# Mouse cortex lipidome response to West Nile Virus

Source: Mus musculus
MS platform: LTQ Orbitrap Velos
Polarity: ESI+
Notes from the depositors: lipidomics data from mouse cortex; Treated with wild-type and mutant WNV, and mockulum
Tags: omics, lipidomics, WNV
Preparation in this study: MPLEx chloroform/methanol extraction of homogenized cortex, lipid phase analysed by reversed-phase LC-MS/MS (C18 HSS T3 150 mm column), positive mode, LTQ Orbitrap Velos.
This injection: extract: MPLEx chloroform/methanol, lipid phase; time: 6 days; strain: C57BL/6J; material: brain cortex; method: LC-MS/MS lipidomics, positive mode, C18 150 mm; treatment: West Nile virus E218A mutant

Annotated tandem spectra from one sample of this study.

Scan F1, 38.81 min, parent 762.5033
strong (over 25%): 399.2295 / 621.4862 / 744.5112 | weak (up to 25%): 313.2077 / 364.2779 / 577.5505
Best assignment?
[M+H]+ of PE 38:7, C43H72NO8P (rule-based lipid annotation).
Peak assignments: 621.4862: C41H65O4+

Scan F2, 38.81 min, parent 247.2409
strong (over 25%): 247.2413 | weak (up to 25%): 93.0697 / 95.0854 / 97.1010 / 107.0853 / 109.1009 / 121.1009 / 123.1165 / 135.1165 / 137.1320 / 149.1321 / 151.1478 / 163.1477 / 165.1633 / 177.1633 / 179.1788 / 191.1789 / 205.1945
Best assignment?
Composition C18H31+; not identified further. Confidence 1.00.
Peak assignments: 247.2413: C18H31+ precursor; 205.1945: C15H25+; 191.1789: C14H23+; 179.1788: C13H23+; 177.1633: C13H21+; 165.1633: C12H21+; 163.1477: C12H19+; 151.1478: C11H19+; 149.1321: C11H17+; 137.1320: C10H17+; 135.1165: C10H15+; 123.1165: C9H15+; 121.1009: C9H13+; 109.1009: C8H13+; 107.0853: C8H11+; 97.1010: C7H13+; 95.0854: C7H11+; 93.0697: C7H9+

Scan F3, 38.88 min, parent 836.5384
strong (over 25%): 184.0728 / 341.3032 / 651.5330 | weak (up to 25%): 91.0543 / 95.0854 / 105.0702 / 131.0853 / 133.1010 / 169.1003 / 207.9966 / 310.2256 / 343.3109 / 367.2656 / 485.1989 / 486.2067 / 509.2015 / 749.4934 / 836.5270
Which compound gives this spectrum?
phosphatidylserine; PS 40:6; C46H78NO10P; [M+H]+. Only the total of carbons and double bonds is known.
Peak assignments: 341.3032: C21H41O3+; 169.1003: C13H13+; 133.1010: C10H13+; 131.0853: C10H11+; 105.0702: C8H9+; 95.0854: C7H11+; 91.0543: C7H7+

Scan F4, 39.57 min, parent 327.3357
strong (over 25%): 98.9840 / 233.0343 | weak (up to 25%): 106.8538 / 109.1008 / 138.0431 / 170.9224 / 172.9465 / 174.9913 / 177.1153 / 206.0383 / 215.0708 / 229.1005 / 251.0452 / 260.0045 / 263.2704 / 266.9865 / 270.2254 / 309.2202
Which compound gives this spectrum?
No confident match or formula.

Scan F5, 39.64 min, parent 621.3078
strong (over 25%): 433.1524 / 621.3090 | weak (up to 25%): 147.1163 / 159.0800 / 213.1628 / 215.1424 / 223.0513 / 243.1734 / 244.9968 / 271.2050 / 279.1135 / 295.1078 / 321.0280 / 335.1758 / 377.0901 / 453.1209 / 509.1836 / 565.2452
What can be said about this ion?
C33H51O7P2+; most likely C33H50O7P2 as [M+H]+. No structure assigned. Likely class: Benzene and substituted derivatives. Confidence 0.95.
Possible structures for C33H50O7P2 [M+H]+ (probability): CC(C)(C)c1ccc(OP2OCC3(CO2)COP(=O)(Oc2ccc(C(C)(C)C)cc2C(C)(C)C)OC3)c(C(C)(C)C)c1: 0.30; CC(C)(C)c1ccc(OP2(=O)OCC3(CO2)COP(=O)(c2ccc(C(C)(C)C)cc2C(C)(C)C)OC3)c(C(C)(C)C)c1 (in silico): 0.04; something else: 0.66
Peak assignments: 621.3090: C33H51O7P2+ precursor; 565.2452: C29H43O7P2+; 509.1836: C25H35O7P2+; 453.1209: C21H27O7P2+; 433.1524: C19H31O7P2+; 377.0901: C15H23O7P2+; 335.1758: C19H28O3P+; 321.0280: C11H15O7P2+; 295.1078: C15H20O4P+; 279.1135: C15H20O3P+; 271.2050: C19H27O+; 244.9968: C5H11O7P2+; 243.1734: C17H23O+; 223.0513: C11H12O3P+; 215.1424: C15H19O+; 213.1628: C16H21+; 159.0800: C11H11O+; 147.1163: C11H15+
